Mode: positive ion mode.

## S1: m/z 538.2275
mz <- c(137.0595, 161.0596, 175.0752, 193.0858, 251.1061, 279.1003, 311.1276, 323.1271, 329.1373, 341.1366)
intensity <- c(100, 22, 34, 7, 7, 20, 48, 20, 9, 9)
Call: Level 3: C26H32O11 | [M+NH4]+ | Dehydrodiconiferyl alcohol 4-O-beta-D-glucopyranoside or isomer | COc1cc(C2Oc3c(OC)cc(C=CCO)cc3C2CO)ccc1OC1OC(CO)C(O)C(O)C1O. Belongs to Phenylpropanoids and polyketides / 2-arylbenzofuran flavonoids. Retention time: 4.2 min.
Assigned peaks: 137.0595 = C8H9O2+; 161.0596 = C10H9O2+; 175.0752 = C11H11O2+; 193.0858 = C11H13O3+; 251.1061 = C17H15O2+; 311.1276 = C19H19O4+; 329.1373 = C19H21O5+

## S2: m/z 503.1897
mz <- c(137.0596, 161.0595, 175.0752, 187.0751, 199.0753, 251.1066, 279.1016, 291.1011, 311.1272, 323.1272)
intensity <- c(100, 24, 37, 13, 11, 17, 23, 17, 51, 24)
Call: The ion is C26H31O10+. (p = 1.00). Retention time: 4.2 min.
Assigned peaks: 137.0596 = C8H9O2+; 161.0595 = C10H9O2+; 175.0752 = C11H11O2+; 187.0751 = C12H11O2+; 199.0753 = C13H11O2+; 251.1066 = C17H15O2+; 279.1016 = C18H15O3+; 291.1011 = C19H15O3+; 311.1272 = C19H19O4+; 323.1272 = C20H19O4+

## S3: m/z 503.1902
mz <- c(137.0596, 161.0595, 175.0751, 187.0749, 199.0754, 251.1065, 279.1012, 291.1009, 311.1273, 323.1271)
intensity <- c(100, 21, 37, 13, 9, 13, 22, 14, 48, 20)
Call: The ion is C26H31O10+. (p = 1.00). Retention time: 4.2 min.
Assigned peaks: 137.0596 = C8H9O2+; 161.0595 = C10H9O2+; 175.0751 = C11H11O2+; 187.0749 = C12H11O2+; 199.0754 = C13H11O2+; 251.1065 = C17H15O2+; 279.1012 = C18H15O3+; 291.1009 = C19H15O3+; 311.1273 = C19H19O4+; 323.1271 = C20H19O4+

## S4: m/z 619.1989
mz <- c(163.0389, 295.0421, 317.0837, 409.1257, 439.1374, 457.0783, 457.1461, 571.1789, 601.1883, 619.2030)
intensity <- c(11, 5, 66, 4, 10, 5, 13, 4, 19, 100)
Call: Ion C28H36NaO14+, likely [M+Na]+ of C28H36O14; structure open. (p = 0.95). Retention time: 4.2 min.
Assigned peaks: 163.0389 = C9H7O3+; 295.0421 = C11H12NaO8+; 317.0837 = C11H18NaO9+; 409.1257 = C21H22NaO7+; 439.1374 = C22H24NaO8+; 457.1461 = C22H26NaO9+; 571.1789 = C27H32NaO12+; 601.1883 = C28H34NaO13+; 619.2030 = C28H36NaO14+ precursor

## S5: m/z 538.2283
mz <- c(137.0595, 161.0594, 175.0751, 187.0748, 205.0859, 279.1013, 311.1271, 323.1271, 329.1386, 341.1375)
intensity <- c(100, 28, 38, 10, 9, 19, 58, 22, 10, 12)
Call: Level 3: C26H32O11 | [M+NH4]+ | Dehydrodiconiferyl alcohol 4-O-beta-D-glucopyranoside or isomer | COc1cc(C2Oc3c(OC)cc(C=CCO)cc3C2CO)ccc1OC1OC(CO)C(O)C(O)C1O. Class: Phenylpropanoids and polyketides > 2-arylbenzofuran flavonoids. Retention time: 4.2 min.
Assigned peaks: 137.0595 = C8H9O2+; 161.0594 = C10H9O2+; 175.0751 = C11H11O2+; 187.0748 = C12H11O2+; 205.0859 = C12H13O3+; 279.1013 = C18H15O3+; 311.1271 = C19H19O4+; 329.1386 = C19H21O5+; 341.1375 = C20H21O5+

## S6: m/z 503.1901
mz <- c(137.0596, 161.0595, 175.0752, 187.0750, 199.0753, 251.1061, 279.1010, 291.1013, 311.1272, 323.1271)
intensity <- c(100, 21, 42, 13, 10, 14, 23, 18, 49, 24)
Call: The ion is C26H31O10+. (p = 1.00). Retention time: 4.2 min.
Assigned peaks: 137.0596 = C8H9O2+; 161.0595 = C10H9O2+; 175.0752 = C11H11O2+; 187.0750 = C12H11O2+; 199.0753 = C13H11O2+; 251.1061 = C17H15O2+; 279.1010 = C18H15O3+; 291.1013 = C19H15O3+; 311.1272 = C19H19O4+; 323.1271 = C20H19O4+

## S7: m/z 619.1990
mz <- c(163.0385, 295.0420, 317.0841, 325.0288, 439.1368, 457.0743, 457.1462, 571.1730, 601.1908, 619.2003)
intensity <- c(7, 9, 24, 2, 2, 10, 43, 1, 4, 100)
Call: Ion C28H36NaO14+, likely [M+Na]+ of C28H36O14; structure open. (p = 0.92). Retention time: 4.2 min.
Assigned peaks: 163.0385 = C9H7O3+; 295.0420 = C11H12NaO8+; 317.0841 = C11H18NaO9+; 439.1368 = C22H24NaO8+; 457.0743 = C20H18NaO11+; 457.1462 = C22H26NaO9+; 601.1908 = C28H34NaO13+; 619.2003 = C28H36NaO14+ precursor

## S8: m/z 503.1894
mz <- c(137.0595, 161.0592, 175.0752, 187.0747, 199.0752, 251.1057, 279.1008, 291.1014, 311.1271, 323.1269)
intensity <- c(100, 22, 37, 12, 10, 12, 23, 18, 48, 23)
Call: The ion is C26H31O10+. (p = 1.00). Retention time: 4.2 min.
Assigned peaks: 137.0595 = C8H9O2+; 161.0592 = C10H9O2+; 175.0752 = C11H11O2+; 187.0747 = C12H11O2+; 199.0752 = C13H11O2+; 251.1057 = C17H15O2+; 279.1008 = C18H15O3+; 291.1014 = C19H15O3+; 311.1271 = C19H19O4+; 323.1269 = C20H19O4+

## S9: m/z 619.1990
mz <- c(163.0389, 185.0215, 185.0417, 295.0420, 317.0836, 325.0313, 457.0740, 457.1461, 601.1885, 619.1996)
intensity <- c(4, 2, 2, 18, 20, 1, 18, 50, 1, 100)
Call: Ion C28H36NaO14+, likely [M+Na]+ of C28H36O14; structure open. (p = 0.94). Retention time: 4.2 min.
Assigned peaks: 163.0389 = C9H7O3+; 185.0215 = C9H6NaO3+; 295.0420 = C11H12NaO8+; 317.0836 = C11H18NaO9+; 457.0740 = C20H18NaO11+; 457.1461 = C22H26NaO9+; 619.1996 = C28H36NaO14+ precursor

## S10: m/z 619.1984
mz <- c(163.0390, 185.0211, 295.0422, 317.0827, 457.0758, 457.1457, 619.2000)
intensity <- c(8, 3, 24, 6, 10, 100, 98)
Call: Ion C28H36NaO14+, likely [M+Na]+ of C28H36O14; structure open. (p = 0.94). Retention time: 4.3 min.
Assigned peaks: 163.0390 = C9H7O3+; 295.0422 = C11H12NaO8+; 317.0827 = C20H13O4+; 457.0758 = C20H18NaO11+; 457.1457 = C22H26NaO9+; 619.2000 = C28H36NaO14+ precursor

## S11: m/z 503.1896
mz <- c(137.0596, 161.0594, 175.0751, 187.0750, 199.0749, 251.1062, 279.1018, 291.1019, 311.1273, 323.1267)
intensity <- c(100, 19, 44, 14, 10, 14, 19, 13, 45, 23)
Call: The ion is C26H31O10+. (p = 1.00). Retention time: 4.3 min.
Assigned peaks: 137.0596 = C8H9O2+; 161.0594 = C10H9O2+; 175.0751 = C11H11O2+; 187.0750 = C12H11O2+; 199.0749 = C13H11O2+; 251.1062 = C17H15O2+; 279.1018 = C18H15O3+; 291.1019 = C19H15O3+; 311.1273 = C19H19O4+; 323.1267 = C20H19O4+

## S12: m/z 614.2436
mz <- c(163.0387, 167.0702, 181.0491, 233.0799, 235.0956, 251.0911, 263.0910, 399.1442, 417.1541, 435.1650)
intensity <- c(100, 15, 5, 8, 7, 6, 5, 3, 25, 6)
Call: Ion C28H40NO14+, likely [M+NH4]+ of C28H36O14; structure open. Class: Lignan glycosides. (p = 0.99). Retention time: 4.3 min.
Assigned peaks: 163.0387 = C9H7O3+; 167.0702 = C9H11O3+; 181.0491 = C9H9O4+; 233.0799 = C13H13O4+; 235.0956 = C13H15O4+; 251.0911 = C13H15O5+; 263.0910 = C14H15O5+; 417.1541 = C22H25O8+; 435.1650 = C22H27O9+

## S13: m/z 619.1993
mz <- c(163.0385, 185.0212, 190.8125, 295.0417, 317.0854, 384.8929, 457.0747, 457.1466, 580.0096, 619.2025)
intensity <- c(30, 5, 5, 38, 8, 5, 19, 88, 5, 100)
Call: Ion C28H36NaO14+, likely [M+Na]+ of C28H36O14; structure open. (p = 0.92). Retention time: 4.3 min.
Assigned peaks: 163.0385 = C9H7O3+; 185.0212 = C9H6NaO3+; 295.0417 = C11H12NaO8+; 457.0747 = C20H18NaO11+; 457.1466 = C22H26NaO9+; 619.2025 = C28H36NaO14+ precursor

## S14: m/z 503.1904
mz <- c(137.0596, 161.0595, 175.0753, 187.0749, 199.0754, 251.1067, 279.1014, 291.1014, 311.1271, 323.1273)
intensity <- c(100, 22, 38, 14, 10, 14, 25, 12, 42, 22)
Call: The ion is C26H31O10+. (p = 1.00). Retention time: 4.3 min.
Assigned peaks: 137.0596 = C8H9O2+; 161.0595 = C10H9O2+; 175.0753 = C11H11O2+; 187.0749 = C12H11O2+; 199.0754 = C13H11O2+; 251.1067 = C17H15O2+; 279.1014 = C18H15O3+; 291.1014 = C19H15O3+; 311.1271 = C19H19O4+; 323.1273 = C20H19O4+

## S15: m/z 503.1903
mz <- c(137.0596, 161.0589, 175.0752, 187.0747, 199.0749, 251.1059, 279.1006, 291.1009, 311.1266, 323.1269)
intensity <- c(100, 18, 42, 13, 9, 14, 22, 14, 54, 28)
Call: The ion is C26H31O10+. (p = 1.00). Retention time: 4.3 min.
Assigned peaks: 137.0596 = C8H9O2+; 161.0589 = C10H9O2+; 175.0752 = C11H11O2+; 187.0747 = C12H11O2+; 199.0749 = C13H11O2+; 251.1059 = C17H15O2+; 279.1006 = C18H15O3+; 291.1009 = C19H15O3+; 311.1266 = C19H19O4+; 323.1269 = C20H19O4+

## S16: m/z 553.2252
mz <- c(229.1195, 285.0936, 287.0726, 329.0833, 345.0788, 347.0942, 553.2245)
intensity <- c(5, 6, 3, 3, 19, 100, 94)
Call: Ion C25H38NaO12+, likely [M+Na]+ of C25H38O12; structure open. (p = 0.99). Retention time: 4.4 min.
Possible structures for C25H38O12 [M+Na]+ (probability): CC1=CC(=O)CC(C)(C)C1(O)C=CC(C)OC1OC(COC(=O)CC(C)(O)CC(=O)O)C(O)C(O)C1O 12%; not listed 88%
Assigned peaks: 229.1195 = C13H18NaO2+; 285.0936 = C11H18NaO7+; 345.0788 = C12H18NaO10+; 347.0942 = C12H20NaO10+; 553.2245 = C25H38NaO12+ precursor

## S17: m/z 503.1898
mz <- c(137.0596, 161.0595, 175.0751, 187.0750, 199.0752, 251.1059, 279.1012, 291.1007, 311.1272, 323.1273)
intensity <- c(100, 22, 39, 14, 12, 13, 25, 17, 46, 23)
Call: The ion is C26H31O10+. (p = 1.00). Retention time: 4.4 min.
Assigned peaks: 137.0596 = C8H9O2+; 161.0595 = C10H9O2+; 175.0751 = C11H11O2+; 187.0750 = C12H11O2+; 199.0752 = C13H11O2+; 251.1059 = C17H15O2+; 279.1012 = C18H15O3+; 291.1007 = C19H15O3+; 311.1272 = C19H19O4+; 323.1273 = C20H19O4+

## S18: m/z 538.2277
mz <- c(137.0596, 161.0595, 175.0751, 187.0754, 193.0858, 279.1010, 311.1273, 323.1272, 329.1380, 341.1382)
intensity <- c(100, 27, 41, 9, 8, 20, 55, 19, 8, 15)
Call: Putatively Dehydrodiconiferyl alcohol 4-O-beta-D-glucopyranoside (C26H32O11, [M+NH4]+): COc1cc(C2Oc3c(OC)cc(C=CCO)cc3C2CO)ccc1OC1OC(CO)C(O)C(O)C1O No standard was run, so an isomer is possible. Compound class: Phenylpropanoids and polyketides / 2-arylbenzofuran flavonoids. Retention time: 4.4 min.
Assigned peaks: 137.0596 = C8H9O2+; 161.0595 = C10H9O2+; 175.0751 = C11H11O2+; 187.0754 = C12H11O2+; 193.0858 = C11H13O3+; 279.1010 = C18H15O3+; 311.1273 = C19H19O4+; 329.1380 = C19H21O5+; 341.1382 = C20H21O5+

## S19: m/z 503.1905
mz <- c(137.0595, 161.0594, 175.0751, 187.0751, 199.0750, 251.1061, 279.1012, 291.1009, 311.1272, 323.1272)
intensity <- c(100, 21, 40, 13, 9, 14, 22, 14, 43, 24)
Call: The ion is C26H31O10+. (p = 1.00). Retention time: 4.4 min.
Assigned peaks: 137.0595 = C8H9O2+; 161.0594 = C10H9O2+; 175.0751 = C11H11O2+; 187.0751 = C12H11O2+; 199.0750 = C13H11O2+; 251.1061 = C17H15O2+; 279.1012 = C18H15O3+; 291.1009 = C19H15O3+; 311.1272 = C19H19O4+; 323.1272 = C20H19O4+

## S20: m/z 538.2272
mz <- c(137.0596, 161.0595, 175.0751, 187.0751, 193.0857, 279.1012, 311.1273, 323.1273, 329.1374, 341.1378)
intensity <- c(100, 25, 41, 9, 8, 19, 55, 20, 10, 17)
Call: [M+NH4]+, C26H32O11, COc1cc(C2Oc3c(OC)cc(C=CCO)cc3C2CO)ccc1OC1OC(CO)C(O)C(O)C1O, Dehydrodiconiferyl alcohol 4-O-beta-D-glucopyranoside [level 2] No standard was run, so an isomer is possible. Class: Phenylpropanoids and polyketides / 2-arylbenzofuran flavonoids. Retention time: 4.4 min.
Assigned peaks: 137.0596 = C8H9O2+; 161.0595 = C10H9O2+; 175.0751 = C11H11O2+; 187.0751 = C12H11O2+; 193.0857 = C11H13O3+; 279.1012 = C18H15O3+; 311.1273 = C19H19O4+; 329.1374 = C19H21O5+; 341.1378 = C20H21O5+

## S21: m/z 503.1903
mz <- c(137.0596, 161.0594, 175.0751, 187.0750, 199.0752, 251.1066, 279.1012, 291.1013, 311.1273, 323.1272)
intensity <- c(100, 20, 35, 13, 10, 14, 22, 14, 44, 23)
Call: The ion is C26H31O10+. (p = 1.00). Retention time: 4.4 min.
Assigned peaks: 137.0596 = C8H9O2+; 161.0594 = C10H9O2+; 175.0751 = C11H11O2+; 187.0750 = C12H11O2+; 199.0752 = C13H11O2+; 251.1066 = C17H15O2+; 279.1012 = C18H15O3+; 291.1013 = C19H15O3+; 311.1273 = C19H19O4+; 323.1272 = C20H19O4+

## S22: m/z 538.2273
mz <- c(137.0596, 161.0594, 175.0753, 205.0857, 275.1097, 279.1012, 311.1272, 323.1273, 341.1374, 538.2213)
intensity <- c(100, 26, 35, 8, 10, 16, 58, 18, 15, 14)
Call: Formula C26H32O11, ion [M+NH4]+. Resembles Dehydrodiconiferyl alcohol 4-O-beta-D-glucopyranoside (COc1cc(C2Oc3c(OC)cc(C=CCO)cc3C2CO)ccc1OC1OC(CO)C(O)C(O)C1O) but not peak for peak; possibly an isomer. Compound class: Phenylpropanoids and polyketides / 2-arylbenzofuran flavonoids. Retention time: 4.4 min.
Assigned peaks: 137.0596 = C8H9O2+; 161.0594 = C10H9O2+; 175.0753 = C11H11O2+; 205.0857 = C12H13O3+; 279.1012 = C18H15O3+; 311.1272 = C19H19O4+; 341.1374 = C20H21O5+

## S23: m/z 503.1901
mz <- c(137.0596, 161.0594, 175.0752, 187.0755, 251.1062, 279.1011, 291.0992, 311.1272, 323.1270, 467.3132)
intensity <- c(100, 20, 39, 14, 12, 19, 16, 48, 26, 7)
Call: The ion is C26H31O10+. (p = 1.00). Retention time: 4.4 min.
Assigned peaks: 137.0596 = C8H9O2+; 161.0594 = C10H9O2+; 175.0752 = C11H11O2+; 187.0755 = C12H11O2+; 251.1062 = C17H15O2+; 279.1011 = C18H15O3+; 311.1272 = C19H19O4+; 323.1270 = C20H19O4+

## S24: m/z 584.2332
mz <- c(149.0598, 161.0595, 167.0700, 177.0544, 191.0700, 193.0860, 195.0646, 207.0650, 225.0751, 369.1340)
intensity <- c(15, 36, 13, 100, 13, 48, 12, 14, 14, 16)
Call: Ion C27H38NO13+, likely [M+NH4]+ of C27H34O13; structure open. Class: Benzodioxanes. (p = 1.00). Retention time: 4.5 min.
Possible structures for C27H34O13 [M+NH4]+ (probability): COc1cc(C=CCO)cc2c1OC(CO)C(c1cc(OC)c(OC3OC(CO)C(O)C(O)C3O)c(OC)c1)O2 (in silico) 15%; not listed 85%
Assigned peaks: 149.0598 = C9H9O2+; 161.0595 = C10H9O2+; 167.0700 = C9H11O3+; 177.0544 = C10H9O3+; 191.0700 = C11H11O3+; 193.0860 = C11H13O3+; 195.0646 = C10H11O4+; 207.0650 = C11H11O4+; 225.0751 = C11H13O5+

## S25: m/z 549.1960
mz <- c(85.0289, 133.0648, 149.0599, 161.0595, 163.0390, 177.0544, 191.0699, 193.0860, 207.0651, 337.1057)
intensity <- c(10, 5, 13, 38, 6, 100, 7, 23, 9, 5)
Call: The ion is C27H33O12+. (p = 1.00). Retention time: 4.5 min.
Assigned peaks: 85.0289 = C4H5O2+; 133.0648 = C9H9O+; 149.0599 = C9H9O2+; 161.0595 = C10H9O2+; 163.0390 = C9H7O3+; 177.0544 = C10H9O3+; 191.0699 = C11H11O3+; 193.0860 = C11H13O3+; 207.0651 = C11H11O4+; 337.1057 = C20H17O5+

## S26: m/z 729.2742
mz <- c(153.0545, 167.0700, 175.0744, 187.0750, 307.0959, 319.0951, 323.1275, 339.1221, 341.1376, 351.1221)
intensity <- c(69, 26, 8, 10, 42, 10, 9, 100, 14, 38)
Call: The ion is C37H45O15+. (p = 0.92). Retention time: 4.7 min.
Assigned peaks: 153.0545 = C8H9O3+; 167.0700 = C9H11O3+; 187.0750 = C12H11O2+; 307.0959 = C19H15O4+; 323.1275 = C20H19O4+; 339.1221 = C20H19O5+; 341.1376 = C20H21O5+; 351.1221 = C21H19O5+

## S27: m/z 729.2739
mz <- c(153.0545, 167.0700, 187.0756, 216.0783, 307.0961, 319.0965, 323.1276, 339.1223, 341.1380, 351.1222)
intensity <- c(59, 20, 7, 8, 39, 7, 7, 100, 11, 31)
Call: The ion is C37H45O15+. (p = 0.92). Retention time: 4.7 min.
Assigned peaks: 153.0545 = C8H9O3+; 167.0700 = C9H11O3+; 187.0756 = C12H11O2+; 307.0961 = C19H15O4+; 319.0965 = C20H15O4+; 323.1276 = C20H19O4+; 339.1223 = C20H19O5+; 341.1380 = C20H21O5+; 351.1222 = C21H19O5+

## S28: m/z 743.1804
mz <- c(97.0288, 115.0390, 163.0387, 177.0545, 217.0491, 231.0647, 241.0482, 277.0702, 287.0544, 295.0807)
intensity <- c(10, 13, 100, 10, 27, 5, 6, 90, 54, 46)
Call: The ion is C35H35O18+. Class: Flavonoids. (p = 1.00). Retention time: 4.7 min.
Assigned peaks: 97.0288 = C5H5O2+; 115.0390 = C5H7O3+; 163.0387 = C9H7O3+; 177.0545 = C10H9O3+; 217.0491 = C12H9O4+; 231.0647 = C13H11O4+; 277.0702 = C14H13O6+; 287.0544 = C15H11O6+; 295.0807 = C14H15O7+

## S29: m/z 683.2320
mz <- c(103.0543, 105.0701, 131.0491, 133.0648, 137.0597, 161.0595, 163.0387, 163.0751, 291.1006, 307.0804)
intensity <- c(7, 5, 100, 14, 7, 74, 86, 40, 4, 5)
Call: The ion is C35H39O14+. (p = 0.99). Retention time: 4.7 min.
Assigned peaks: 103.0543 = C8H7+; 105.0701 = C8H9+; 131.0491 = C9H7O+; 133.0648 = C9H9O+; 137.0597 = C8H9O2+; 161.0595 = C10H9O2+; 163.0387 = C9H7O3+; 163.0751 = C10H11O2+; 291.1006 = C19H15O3+; 307.0804 = C15H15O7+

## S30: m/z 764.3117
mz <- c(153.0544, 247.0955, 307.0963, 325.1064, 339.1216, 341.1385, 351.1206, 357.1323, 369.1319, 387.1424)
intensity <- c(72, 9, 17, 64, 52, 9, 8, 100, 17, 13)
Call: Ion C37H50NO16+, likely [M+NH4]+ of C37H46O16; structure open. Class: 2-arylbenzofuran flavonoids. (p = 0.97). Retention time: 4.7 min.
Possible structures for C37H46O16 [M+NH4]+ (probability): COc1cc(C(O)C(CO)Oc2c(OC)cc(C3Oc4c(OC)cc(C=CCO)cc4C3COC3OC(CO)C(O)C(O)C3O)cc2OC)ccc1O 12%; COc1cc(C(O)C(CO)Oc2c(OC)cc(C3Oc4c(OC)cc(C=CCO)cc4C3CO)cc2OC)ccc1OC1OC(CO)C(O)C(O)C1O (in silico) 3%; not listed 85%
Assigned peaks: 153.0544 = C8H9O3+; 247.0955 = C14H15O4+; 307.0963 = C19H15O4+; 325.1064 = C19H17O5+; 339.1216 = C20H19O5+; 341.1385 = C20H21O5+; 357.1323 = C20H21O6+; 369.1319 = C21H21O6+; 387.1424 = C21H23O7+

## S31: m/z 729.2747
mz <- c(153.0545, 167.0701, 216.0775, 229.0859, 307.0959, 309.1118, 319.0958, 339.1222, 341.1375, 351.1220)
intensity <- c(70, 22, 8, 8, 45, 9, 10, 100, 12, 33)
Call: The ion is C37H45O15+. (p = 0.92). Retention time: 4.7 min.
Assigned peaks: 153.0545 = C8H9O3+; 167.0701 = C9H11O3+; 229.0859 = C14H13O3+; 307.0959 = C19H15O4+; 309.1118 = C19H17O4+; 319.0958 = C20H15O4+; 339.1222 = C20H19O5+; 341.1375 = C20H21O5+; 351.1220 = C21H19O5+

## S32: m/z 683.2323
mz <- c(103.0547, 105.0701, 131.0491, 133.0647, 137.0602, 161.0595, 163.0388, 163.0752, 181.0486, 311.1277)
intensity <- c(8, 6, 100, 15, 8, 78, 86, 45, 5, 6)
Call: The ion is C35H39O14+. (p = 0.99). Retention time: 4.7 min.
Assigned peaks: 103.0547 = C8H7+; 105.0701 = C8H9+; 131.0491 = C9H7O+; 133.0647 = C9H9O+; 137.0602 = C8H9O2+; 161.0595 = C10H9O2+; 163.0388 = C9H7O3+; 163.0752 = C10H11O2+; 311.1277 = C19H19O4+

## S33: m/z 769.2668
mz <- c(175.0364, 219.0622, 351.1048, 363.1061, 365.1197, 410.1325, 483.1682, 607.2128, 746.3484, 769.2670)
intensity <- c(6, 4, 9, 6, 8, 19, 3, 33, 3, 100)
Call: Ion C37H46NaO16+, likely [M+Na]+ of C37H46O16; structure open. (p = 0.97). Retention time: 4.7 min.
Possible structures for C37H46O16 [M+Na]+ (probability): COc1cc(C2OCC3C(c4cc(OC)c(OC(CO)C(O)c5ccc(OC6OC(CO)C(O)C(O)C6O)c(OC)c5)c(OC)c4)OCC23)ccc1O (in silico) 14%; COc1cc(C2OC(c3cc(OC)c(OC(CO)C(O)c4ccc(OC5OC(CO)C(O)C(O)C5O)c(OC)c4)c(OC)c3)C3COCC23)ccc1O 4%; not listed 82%
Assigned peaks: 175.0364 = C8H8NaO3+; 219.0622 = C10H12NaO4+; 351.1048 = C15H20NaO8+; 365.1197 = C16H22NaO8+; 483.1682 = C17H32NaO14+; 607.2128 = C31H36NaO11+; 769.2670 = C37H46NaO16+ precursor

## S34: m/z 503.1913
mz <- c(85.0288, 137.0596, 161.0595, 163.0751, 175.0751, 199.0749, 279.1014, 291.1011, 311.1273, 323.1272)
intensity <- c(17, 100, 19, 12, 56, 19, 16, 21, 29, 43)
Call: The ion is C26H31O10+. (p = 1.00). Retention time: 4.7 min.
Assigned peaks: 85.0288 = C4H5O2+; 137.0596 = C8H9O2+; 161.0595 = C10H9O2+; 163.0751 = C10H11O2+; 175.0751 = C11H11O2+; 199.0749 = C13H11O2+; 279.1014 = C18H15O3+; 291.1011 = C19H15O3+; 311.1273 = C19H19O4+; 323.1272 = C20H19O4+

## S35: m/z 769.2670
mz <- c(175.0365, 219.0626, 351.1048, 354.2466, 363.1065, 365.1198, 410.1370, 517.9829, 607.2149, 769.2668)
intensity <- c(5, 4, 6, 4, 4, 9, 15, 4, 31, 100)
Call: Ion C37H46NaO16+, likely [M+Na]+ of C37H46O16; structure open. (p = 0.96). Retention time: 4.7 min.
Possible structures for C37H46O16 [M+Na]+ (probability): COc1cc(C2OCC3C(c4cc(OC)c(OC(CO)C(O)c5ccc(OC6OC(CO)C(O)C(O)C6O)c(OC)c5)c(OC)c4)OCC23)ccc1O (in silico) 14%; COc1cc(C2OC(c3cc(OC)c(OC(CO)C(O)c4ccc(OC5OC(CO)C(O)C(O)C5O)c(OC)c4)c(OC)c3)C3COCC23)ccc1O 4%; not listed 82%
Assigned peaks: 175.0365 = C8H8NaO3+; 219.0626 = C10H12NaO4+; 351.1048 = C15H20NaO8+; 365.1198 = C16H22NaO8+; 410.1370 = C23H22O7+•; 607.2149 = C31H36NaO11+; 769.2668 = C37H46NaO16+ precursor

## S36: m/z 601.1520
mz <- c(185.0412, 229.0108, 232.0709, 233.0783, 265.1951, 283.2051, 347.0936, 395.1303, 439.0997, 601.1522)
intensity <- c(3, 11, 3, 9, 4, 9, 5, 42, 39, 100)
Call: Ion C27H30NaO14+, likely [M+Na]+ of C27H30O14; structure open. (p = 0.98). Retention time: 4.7 min.
Assigned peaks: 229.0108 = C10H6NaO5+; 233.0783 = C11H14NaO4+; 265.1951 = C20H25+; 283.2051 = C20H27O+; 439.0997 = C21H20NaO9+; 601.1522 = C27H30NaO14+ precursor

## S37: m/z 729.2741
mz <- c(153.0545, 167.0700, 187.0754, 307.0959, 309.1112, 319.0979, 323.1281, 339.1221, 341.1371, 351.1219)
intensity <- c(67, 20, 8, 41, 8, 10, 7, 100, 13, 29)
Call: The ion is C37H45O15+. (p = 0.92). Retention time: 4.7 min.
Assigned peaks: 153.0545 = C8H9O3+; 167.0700 = C9H11O3+; 187.0754 = C12H11O2+; 307.0959 = C19H15O4+; 309.1112 = C19H17O4+; 319.0979 = C20H15O4+; 323.1281 = C20H19O4+; 339.1221 = C20H19O5+; 341.1371 = C20H21O5+; 351.1219 = C21H19O5+

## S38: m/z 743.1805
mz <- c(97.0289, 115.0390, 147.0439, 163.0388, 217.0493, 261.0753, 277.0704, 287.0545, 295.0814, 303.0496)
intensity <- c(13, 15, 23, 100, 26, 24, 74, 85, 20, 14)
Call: The ion is C35H35O18+. Class: Flavonoids. (p = 1.00). Retention time: 4.7 min.
Assigned peaks: 97.0289 = C5H5O2+; 115.0390 = C5H7O3+; 147.0439 = C9H7O2+; 163.0388 = C9H7O3+; 217.0493 = C12H9O4+; 261.0753 = C14H13O5+; 277.0704 = C14H13O6+; 287.0545 = C15H11O6+; 295.0814 = C14H15O7+; 303.0496 = C15H11O7+

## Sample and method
Organism: Actaea racemosa
MS platform: Orbitrap Fusion
Setting: botanical garden, adult live plants
Material: stem
Data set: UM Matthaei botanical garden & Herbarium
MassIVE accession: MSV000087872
